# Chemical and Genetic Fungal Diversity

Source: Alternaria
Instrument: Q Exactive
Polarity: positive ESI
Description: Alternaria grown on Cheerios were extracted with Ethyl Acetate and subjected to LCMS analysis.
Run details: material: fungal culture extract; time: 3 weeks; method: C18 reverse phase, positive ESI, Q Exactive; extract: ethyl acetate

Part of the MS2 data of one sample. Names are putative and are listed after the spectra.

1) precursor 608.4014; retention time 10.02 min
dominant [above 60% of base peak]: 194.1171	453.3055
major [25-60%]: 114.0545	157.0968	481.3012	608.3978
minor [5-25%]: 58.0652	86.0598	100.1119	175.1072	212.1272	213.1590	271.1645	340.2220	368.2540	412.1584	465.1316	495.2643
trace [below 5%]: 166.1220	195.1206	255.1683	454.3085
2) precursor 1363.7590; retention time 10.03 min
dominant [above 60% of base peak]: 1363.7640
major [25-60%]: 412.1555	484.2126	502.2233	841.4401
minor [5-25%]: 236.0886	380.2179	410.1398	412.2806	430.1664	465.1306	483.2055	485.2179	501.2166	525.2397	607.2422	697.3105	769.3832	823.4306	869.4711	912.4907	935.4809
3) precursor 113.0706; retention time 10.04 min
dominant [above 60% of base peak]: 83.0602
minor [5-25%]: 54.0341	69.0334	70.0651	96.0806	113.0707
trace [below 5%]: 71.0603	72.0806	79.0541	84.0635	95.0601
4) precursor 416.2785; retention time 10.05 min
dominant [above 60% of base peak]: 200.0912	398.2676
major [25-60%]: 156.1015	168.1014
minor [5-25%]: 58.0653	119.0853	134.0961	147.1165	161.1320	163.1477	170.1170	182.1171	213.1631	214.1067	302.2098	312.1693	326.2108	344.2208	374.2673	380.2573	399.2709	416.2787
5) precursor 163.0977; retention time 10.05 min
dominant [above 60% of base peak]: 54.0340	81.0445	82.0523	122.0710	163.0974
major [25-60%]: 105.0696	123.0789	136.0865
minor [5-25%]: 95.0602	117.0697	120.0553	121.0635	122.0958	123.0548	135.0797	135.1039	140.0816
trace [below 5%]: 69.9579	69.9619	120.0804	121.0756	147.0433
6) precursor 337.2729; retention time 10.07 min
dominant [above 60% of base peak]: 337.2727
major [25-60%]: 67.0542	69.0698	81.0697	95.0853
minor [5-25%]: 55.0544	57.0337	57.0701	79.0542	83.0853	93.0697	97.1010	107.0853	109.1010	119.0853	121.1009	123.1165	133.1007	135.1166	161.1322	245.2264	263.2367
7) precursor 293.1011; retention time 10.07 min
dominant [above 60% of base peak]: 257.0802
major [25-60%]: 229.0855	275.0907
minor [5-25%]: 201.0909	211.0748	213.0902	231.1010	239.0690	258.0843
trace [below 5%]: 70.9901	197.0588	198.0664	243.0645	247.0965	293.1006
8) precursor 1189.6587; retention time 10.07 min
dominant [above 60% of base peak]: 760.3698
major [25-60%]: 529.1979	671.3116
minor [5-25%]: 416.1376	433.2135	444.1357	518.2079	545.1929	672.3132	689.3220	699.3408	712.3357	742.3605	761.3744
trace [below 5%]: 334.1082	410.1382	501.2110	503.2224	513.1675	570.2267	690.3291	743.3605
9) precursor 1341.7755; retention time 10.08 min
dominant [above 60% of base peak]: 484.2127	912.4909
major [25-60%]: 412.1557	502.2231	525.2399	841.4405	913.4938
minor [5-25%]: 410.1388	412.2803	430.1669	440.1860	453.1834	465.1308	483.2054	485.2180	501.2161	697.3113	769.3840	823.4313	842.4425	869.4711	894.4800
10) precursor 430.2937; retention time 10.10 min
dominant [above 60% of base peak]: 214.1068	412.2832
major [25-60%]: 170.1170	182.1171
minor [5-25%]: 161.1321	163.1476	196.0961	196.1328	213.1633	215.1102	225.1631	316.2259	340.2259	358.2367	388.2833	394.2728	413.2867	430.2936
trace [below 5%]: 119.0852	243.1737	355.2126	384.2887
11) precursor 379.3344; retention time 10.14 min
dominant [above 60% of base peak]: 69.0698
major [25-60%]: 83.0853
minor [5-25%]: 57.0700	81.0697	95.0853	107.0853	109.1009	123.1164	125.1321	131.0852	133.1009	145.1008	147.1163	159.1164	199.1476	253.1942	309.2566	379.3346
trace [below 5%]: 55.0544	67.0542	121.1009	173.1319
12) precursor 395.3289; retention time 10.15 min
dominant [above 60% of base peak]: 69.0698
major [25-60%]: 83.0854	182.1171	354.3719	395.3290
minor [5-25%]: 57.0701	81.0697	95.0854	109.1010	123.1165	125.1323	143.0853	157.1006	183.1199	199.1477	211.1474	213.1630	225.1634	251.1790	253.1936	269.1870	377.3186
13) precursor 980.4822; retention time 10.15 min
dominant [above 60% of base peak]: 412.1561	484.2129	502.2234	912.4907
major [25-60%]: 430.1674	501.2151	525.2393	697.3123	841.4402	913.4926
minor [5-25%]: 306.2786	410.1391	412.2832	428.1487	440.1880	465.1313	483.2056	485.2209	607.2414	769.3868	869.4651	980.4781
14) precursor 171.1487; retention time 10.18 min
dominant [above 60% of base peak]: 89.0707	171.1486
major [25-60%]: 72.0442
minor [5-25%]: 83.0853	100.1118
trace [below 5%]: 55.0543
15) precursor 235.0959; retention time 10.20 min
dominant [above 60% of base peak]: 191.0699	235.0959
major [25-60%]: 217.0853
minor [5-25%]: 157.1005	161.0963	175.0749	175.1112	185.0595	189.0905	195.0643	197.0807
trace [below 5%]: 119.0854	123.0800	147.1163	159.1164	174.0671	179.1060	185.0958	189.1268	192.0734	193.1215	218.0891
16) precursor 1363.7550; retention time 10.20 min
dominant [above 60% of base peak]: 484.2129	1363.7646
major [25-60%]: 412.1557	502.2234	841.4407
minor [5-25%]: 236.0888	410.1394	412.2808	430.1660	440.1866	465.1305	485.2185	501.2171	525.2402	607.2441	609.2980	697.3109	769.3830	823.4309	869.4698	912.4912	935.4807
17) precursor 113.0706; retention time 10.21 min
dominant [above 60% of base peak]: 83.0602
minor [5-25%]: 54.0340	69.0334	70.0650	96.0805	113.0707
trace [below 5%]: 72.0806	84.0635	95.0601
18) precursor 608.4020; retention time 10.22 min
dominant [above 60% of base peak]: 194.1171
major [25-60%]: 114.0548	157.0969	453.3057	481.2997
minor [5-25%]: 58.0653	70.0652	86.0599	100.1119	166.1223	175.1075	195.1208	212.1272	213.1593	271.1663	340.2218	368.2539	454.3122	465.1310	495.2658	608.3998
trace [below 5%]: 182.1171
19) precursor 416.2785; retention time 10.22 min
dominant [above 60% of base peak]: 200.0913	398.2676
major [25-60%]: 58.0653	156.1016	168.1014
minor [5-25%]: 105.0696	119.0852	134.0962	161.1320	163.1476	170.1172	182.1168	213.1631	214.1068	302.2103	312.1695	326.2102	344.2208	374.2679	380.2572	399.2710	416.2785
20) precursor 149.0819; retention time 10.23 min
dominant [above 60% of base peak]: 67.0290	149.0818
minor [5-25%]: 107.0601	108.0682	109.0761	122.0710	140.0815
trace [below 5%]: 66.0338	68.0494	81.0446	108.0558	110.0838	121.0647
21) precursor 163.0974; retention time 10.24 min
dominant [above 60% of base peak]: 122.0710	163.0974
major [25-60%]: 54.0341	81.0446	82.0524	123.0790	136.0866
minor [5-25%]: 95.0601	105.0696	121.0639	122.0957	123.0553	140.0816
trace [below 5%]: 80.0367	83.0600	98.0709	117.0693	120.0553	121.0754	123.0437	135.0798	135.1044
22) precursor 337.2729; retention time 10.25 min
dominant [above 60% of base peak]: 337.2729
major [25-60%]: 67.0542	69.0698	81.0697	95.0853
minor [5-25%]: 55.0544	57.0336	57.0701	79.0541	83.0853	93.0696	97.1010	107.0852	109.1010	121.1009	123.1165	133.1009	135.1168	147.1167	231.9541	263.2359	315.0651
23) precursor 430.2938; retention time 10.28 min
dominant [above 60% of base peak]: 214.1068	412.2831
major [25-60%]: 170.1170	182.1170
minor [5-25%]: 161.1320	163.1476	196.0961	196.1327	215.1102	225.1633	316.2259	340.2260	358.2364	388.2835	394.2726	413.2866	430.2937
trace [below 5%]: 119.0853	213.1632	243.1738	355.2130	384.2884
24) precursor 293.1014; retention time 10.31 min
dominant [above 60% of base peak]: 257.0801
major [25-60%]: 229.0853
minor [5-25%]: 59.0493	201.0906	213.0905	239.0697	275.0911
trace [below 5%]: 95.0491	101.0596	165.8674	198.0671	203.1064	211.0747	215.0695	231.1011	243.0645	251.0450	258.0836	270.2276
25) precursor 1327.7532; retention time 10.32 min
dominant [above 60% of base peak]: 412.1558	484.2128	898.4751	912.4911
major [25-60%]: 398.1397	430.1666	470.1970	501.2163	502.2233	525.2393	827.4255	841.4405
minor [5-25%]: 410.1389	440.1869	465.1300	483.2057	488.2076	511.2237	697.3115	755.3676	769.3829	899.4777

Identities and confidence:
1 (608.4014): C31H54N5O7+; most likely C31H53N5O7 as [M+H]+. No structure assigned. Class: Peptidomimetics.
Annotated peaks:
- 58.0652 = C3H8N+
- 86.0598 = C4H8NO+
- 100.1119 = C6H14N+
- 114.0545 = C5H8NO2+
- 157.0968 = C7H13N2O2+
- 166.1220 = C10H16NO+
- 175.1072 = C7H15N2O3+
- 194.1171 = C11H16NO2+
- 212.1272 = C11H18NO3+
- 213.1590 = C11H21N2O2+
- 271.1645 = C13H23N2O4+
- 340.2220 = C17H30N3O4+
- 368.2540 = C19H34N3O4+
- 453.3055 = C23H41N4O5+
- 481.3012 = C24H41N4O6+
- 608.3978 = precursor
Structure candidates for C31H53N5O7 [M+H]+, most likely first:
- CCC(C)C1NC(=O)C2CCCN2C(=O)C(C(C)CC)OC(=O)CCNC(=O)C(C)N(C)C(=O)C(C(C)CC)N(C)C1=O (0.07)
- CCC(C)C1N=C(O)C2CCCN2C(=O)C(CC(C)C)OC(=O)CCN=C(O)C(C)N(C)C(=O)C(C(C)CC)N(C)C1=O (0.06)
- something else (0.87)
2 (1363.7590): No confident match or formula.
3 (113.0706): Composition C5H9N2O+; not identified further.
Annotated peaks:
- 54.0341 = C3H4N+
- 69.0334 = C4H5O+
- 70.0651 = C4H8N+
- 83.0602 = C4H7N2+
- 113.0707 = precursor
4 (416.2785): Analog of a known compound (CCC(C)c1c(O)c(C(=O)C2C3C(C)CC(C)CC3C=CC2C2(C)OC2C)c(O)n1C); mass difference -14.0157, -CH2. Likely C25H37NO4, observed as [M+H]+. Reads as one CH2 fewer (demethylated form or lower homolog). The scaffold is a hypothesis.
Annotated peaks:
- 119.0853 = C9H11+
- 147.1165 = C11H15+
- 156.1015 = C8H14NO2+
- 161.1320 = C12H17+
- 163.1477 = C12H19+
- 168.1014 = C9H14NO2+
- 170.1170 = C9H16NO2+
- 182.1171 = C10H16NO2+
- 200.0912 = C9H14NO4+
- 213.1631 = C16H21+
- 214.1067 = C10H16NO4+
- 302.2098 = C19H28NO2+
- 326.2108 = C21H28NO2+
- 344.2208 = C21H30NO3+
- 374.2673 = C23H36NO3+
- 380.2573 = C25H34NO2+
- 398.2676 = C25H36NO3+
- 416.2787 = precursor
5 (163.0977): Composition C8H11N4+; not identified further.
Annotated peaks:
- 54.0340 = C3H4N+
- 81.0445 = C4H5N2+
- 95.0602 = C5H7N2+
- 120.0553 = C6H6N3+
- 121.0635 = C6H7N3+•
- 121.0756 = C7H9N2+
- 122.0710 = C6H8N3+
- 123.0789 = C6H9N3+•
- 136.0865 = C7H10N3+
- 163.0974 = precursor
6 (337.2729): Composition C21H37O3+; not identified further.
Annotated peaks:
- 55.0544 = C4H7+
- 57.0337 = C3H5O+
- 57.0701 = C4H9+
- 67.0542 = C5H7+
- 69.0698 = C5H9+
- 79.0542 = C6H7+
- 81.0697 = C6H9+
- 83.0853 = C6H11+
- 93.0697 = C7H9+
- 95.0853 = C7H11+
- 97.1010 = C7H13+
- 107.0853 = C8H11+
- 109.1010 = C8H13+
- 119.0853 = C9H11+
- 121.1009 = C9H13+
- 123.1165 = C9H15+
- 133.1007 = C10H13+
- 135.1166 = C10H15+
- 161.1322 = C12H17+
- 245.2264 = C18H29+
- 263.2367 = C18H31O+
- 337.2727 = precursor
7 (293.1011): [M+H]+ of Altenuene (C15H16O6); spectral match. COc1cc(O)c2c(c1)C1=CC(O)C(O)CC1(C)OC2=O No standard was run, so an isomer is possible.
Annotated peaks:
- 201.0909 = C13H13O2+
- 211.0748 = C14H11O2+
- 213.0902 = C14H13O2+
- 229.0855 = C14H13O3+
- 231.1010 = C14H15O3+
- 239.0690 = C15H11O3+
- 257.0802 = C15H13O4+
- 275.0907 = C15H15O5+
- 293.1006 = precursor
8 (1189.6587): No annotation.
9 (1341.7755): Not annotated.
10 (430.2937): Level 2: C26H39NO4 | [M+H]+ | CCC(C)c1c(O)c(C(=O)C2C3C(C)CC(C)CC3C=CC2C2(C)OC2C)c(O)n1C.
Annotated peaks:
- 119.0852 = C9H11+
- 161.1321 = C12H17+
- 163.1476 = C12H19+
- 170.1170 = C9H16NO2+ from *c1c(O)c(C(C)CC)n(C)c1O
- 182.1171 = C10H16NO2+
- 196.0961 = C10H14NO3+ from *C(=O)c1c(O)c(C(C)CC)n(C)c1O
- 196.1328 = C11H18NO2+
- 213.1633 = C16H21+
- 214.1068 = C10H16NO4+
- 225.1631 = C17H21+
- 243.1737 = C17H23O+
- 316.2259 = C20H30NO2+
- 340.2259 = C22H30NO2+
- 358.2367 = C22H32NO3+ from *C1C=CC2CC(C)CC(C)C2C1C(=O)c1c(O)c(C(C)CC)n(C)c1O
- 384.2887 = C25H38NO2+
- 388.2833 = C24H38NO3+
- 394.2728 = C26H36NO2+
- 412.2832 = C26H38NO3+
- 430.2936 = precursor
11 (379.3344): Composition C28H43+; not identified further.
Annotated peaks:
- 55.0544 = C4H7+
- 57.0700 = C4H9+
- 67.0542 = C5H7+
- 69.0698 = C5H9+
- 81.0697 = C6H9+
- 83.0853 = C6H11+
- 95.0853 = C7H11+
- 107.0853 = C8H11+
- 109.1009 = C8H13+
- 121.1009 = C9H13+
- 123.1164 = C9H15+
- 125.1321 = C9H17+
- 131.0852 = C10H11+
- 133.1009 = C10H13+
- 145.1008 = C11H13+
- 147.1163 = C11H15+
- 159.1164 = C12H15+
- 173.1319 = C13H17+
- 199.1476 = C15H19+
- 253.1942 = C19H25+
- 309.2566 = C23H33+
- 379.3346 = precursor
Structure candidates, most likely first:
- Ergosterol, CC(C)C(C)C=CC(C)C1CCC2C3=CC=C4CC(O)CCC4(C)C3CCC21C as [M+H-H2O]+ (0.26)
- CC(C)C(C)C=CC(C)C1CCC2C3C(O)C=C4CC(O)CCC4(C)C3CCC12C as [M+H-2H2O]+ (0.08)
- CC1=C(C=CC2=CCCC3(C)C2CCC3C(C)C=CC(C)C(C)C)CC(O)CC1 as [M+H-H2O]+ (0.04)
- ergosta-7,22-diene-3beta,6beta-diol, CC(C)C(C)C=CC(C)C1CCC2C3=CC(O)C4CC(O)CCC4(C)C3CCC21C as [M+H-2H2O]+ (0.03)
- something else (0.59)
12 (395.3289): Composition C28H43O+; not identified further.
Annotated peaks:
- 57.0701 = C4H9+
- 69.0698 = C5H9+
- 81.0697 = C6H9+
- 83.0854 = C6H11+
- 95.0854 = C7H11+
- 109.1010 = C8H13+
- 123.1165 = C9H15+
- 125.1323 = C9H17+
- 143.0853 = C11H11+
- 157.1006 = C12H13+
- 199.1477 = C15H19+
- 211.1474 = C16H19+
- 213.1630 = C16H21+
- 225.1634 = C17H21+
- 251.1790 = C19H23+
- 253.1936 = C19H25+
- 377.3186 = C28H41+
- 395.3290 = precursor
13 (980.4822): Unassigned.
14 (171.1487): C9H19N2O+; most likely C9H18N2O as [M+H]+. No structure assigned.
Annotated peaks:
- 55.0543 = C4H7+
- 72.0442 = C3H6NO+
- 83.0853 = C6H11+
- 89.0707 = C3H9N2O+
- 100.1118 = C6H14N+
- 171.1486 = precursor
Structure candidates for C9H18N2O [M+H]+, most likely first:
- 3-Cyclohexyl-1,1-dimethylurea, CN(C)C(=O)NC1CCCCC1 (0.28)
- something else (0.72)
15 (235.0959): Composition C13H15O4+; not identified further.
Annotated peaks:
- 157.1005 = C12H13+
- 161.0963 = C11H13O+
- 175.0749 = C11H11O2+
- 179.1060 = C11H15O2+
- 185.0595 = C12H9O2+
- 189.0905 = C12H13O2+
- 191.0699 = C11H11O3+
- 195.0643 = C10H11O4+
- 197.0807 = C10H13O4+
- 217.0853 = C13H13O3+
- 235.0959 = precursor
16 (1363.7550): Unassigned.
17 (113.0706): Composition C5H9N2O+; not identified further.
Annotated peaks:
- 54.0340 = C3H4N+
- 69.0334 = C4H5O+
- 70.0650 = C4H8N+
- 83.0602 = C4H7N2+
- 113.0707 = precursor
18 (608.4020): C31H54N5O7+; most likely C31H53N5O7 as [M+H]+. No structure assigned. Class: Peptidomimetics.
Annotated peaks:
- 58.0653 = C3H8N+
- 70.0652 = C4H8N+
- 86.0599 = C4H8NO+
- 100.1119 = C6H14N+
- 114.0548 = C5H8NO2+
- 157.0969 = C7H13N2O2+
- 166.1223 = C10H16NO+
- 175.1075 = C7H15N2O3+
- 194.1171 = C11H16NO2+
- 212.1272 = C11H18NO3+
- 213.1593 = C11H21N2O2+
- 271.1663 = C16H21N3O+•
- 340.2218 = C17H30N3O4+
- 368.2539 = C19H34N3O4+
- 453.3057 = C23H41N4O5+
- 481.2997 = C24H41N4O6+
- 608.3998 = precursor
Structure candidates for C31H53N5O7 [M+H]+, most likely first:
- CCC(C)C1NC(=O)C2CCCN2C(=O)C(C(C)CC)OC(=O)CCNC(=O)C(C)N(C)C(=O)C(C(C)CC)N(C)C1=O (0.07)
- CCC(C)C1N=C(O)C2CCCN2C(=O)C(CC(C)C)OC(=O)CCN=C(O)C(C)N(C)C(=O)C(C(C)CC)N(C)C1=O (0.06)
- something else (0.87)
19 (416.2785): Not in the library, but it fragments like a known compound (CCC(C)c1c(O)c(C(=O)C2C3C(C)CC(C)CC3C=CC2C2(C)OC2C)c(O)n1C) offset by -14.0157 = -CH2. Formula C25H37NO4, [M+H]+. Likely change: one CH2 fewer (demethylated form or lower homolog). The scaffold is a hypothesis.
Annotated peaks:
- 105.0696 = C8H9+
- 119.0852 = C9H11+
- 156.1016 = C8H14NO2+
- 161.1320 = C12H17+
- 163.1476 = C12H19+
- 168.1014 = C9H14NO2+
- 170.1172 = C9H16NO2+
- 182.1168 = C10H16NO2+
- 200.0913 = C9H14NO4+
- 213.1631 = C16H21+
- 214.1068 = C10H16NO4+
- 302.2103 = C19H28NO2+
- 326.2102 = C21H28NO2+
- 344.2208 = C21H30NO3+
- 374.2679 = C23H36NO3+
- 380.2572 = C25H34NO2+
- 398.2676 = C25H36NO3+
- 416.2785 = precursor
20 (149.0819): Composition C7H9N4+; not identified further.
Annotated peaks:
- 66.0338 = C4H4N+
- 67.0290 = C3H3N2+
- 107.0601 = C6H7N2+
- 108.0682 = C6H8N2+•
- 109.0761 = C6H9N2+
- 122.0710 = C6H8N3+
- 149.0818 = precursor
21 (163.0974): Composition C8H11N4+; not identified further.
Annotated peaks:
- 54.0341 = C3H4N+
- 81.0446 = C4H5N2+
- 95.0601 = C5H7N2+
- 120.0553 = C6H6N3+
- 122.0710 = C6H8N3+
- 123.0790 = C6H9N3+•
- 136.0866 = C7H10N3+
- 163.0974 = precursor
22 (337.2729): Composition C21H37O3+; not identified further.
Annotated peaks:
- 55.0544 = C4H7+
- 57.0336 = C3H5O+
- 57.0701 = C4H9+
- 67.0542 = C5H7+
- 69.0698 = C5H9+
- 79.0541 = C6H7+
- 81.0697 = C6H9+
- 83.0853 = C6H11+
- 93.0696 = C7H9+
- 95.0853 = C7H11+
- 97.1010 = C7H13+
- 107.0852 = C8H11+
- 109.1010 = C8H13+
- 121.1009 = C9H13+
- 123.1165 = C9H15+
- 133.1009 = C10H13+
- 135.1168 = C10H15+
- 147.1167 = C11H15+
- 263.2359 = C18H31O+
- 337.2729 = precursor
23 (430.2938): C26H39NO4, [M+H]+, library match (level 2). SMILES CCC(C)c1c(O)c(C(=O)C2C3C(C)CC(C)CC3C=CC2C2(C)OC2C)c(O)n1C.
Annotated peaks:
- 119.0853 = C9H11+
- 161.1320 = C12H17+
- 163.1476 = C12H19+
- 170.1170 = C9H16NO2+ from *c1c(O)c(C(C)CC)n(C)c1O
- 182.1170 = C10H16NO2+
- 196.0961 = C10H14NO3+ from *C(=O)c1c(O)c(C(C)CC)n(C)c1O
- 196.1327 = C11H18NO2+
- 213.1632 = C16H21+
- 214.1068 = C10H16NO4+
- 225.1633 = C17H21+
- 243.1738 = C17H23O+
- 316.2259 = C20H30NO2+
- 340.2260 = C22H30NO2+
- 358.2364 = C22H32NO3+ from *C1C=CC2CC(C)CC(C)C2C1C(=O)c1c(O)c(C(C)CC)n(C)c1O
- 384.2884 = C25H38NO2+
- 388.2835 = C24H38NO3+
- 394.2726 = C26H36NO2+
- 412.2831 = C26H38NO3+
- 430.2937 = precursor
24 (293.1014): [M+H]+, C15H16O6, COc1cc(O)c2c(c1)C1=CC(O)C(O)CC1(C)OC2=O, Altenuene [level 2].
Annotated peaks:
- 201.0906 = C13H13O2+
- 203.1064 = C13H15O2+
- 211.0747 = C14H11O2+
- 213.0905 = C14H13O2+
- 229.0853 = C14H13O3+
- 231.1011 = C14H15O3+
- 239.0697 = C15H11O3+
- 257.0801 = C15H13O4+
- 275.0911 = C15H15O5+
25 (1327.7532): Unknown.
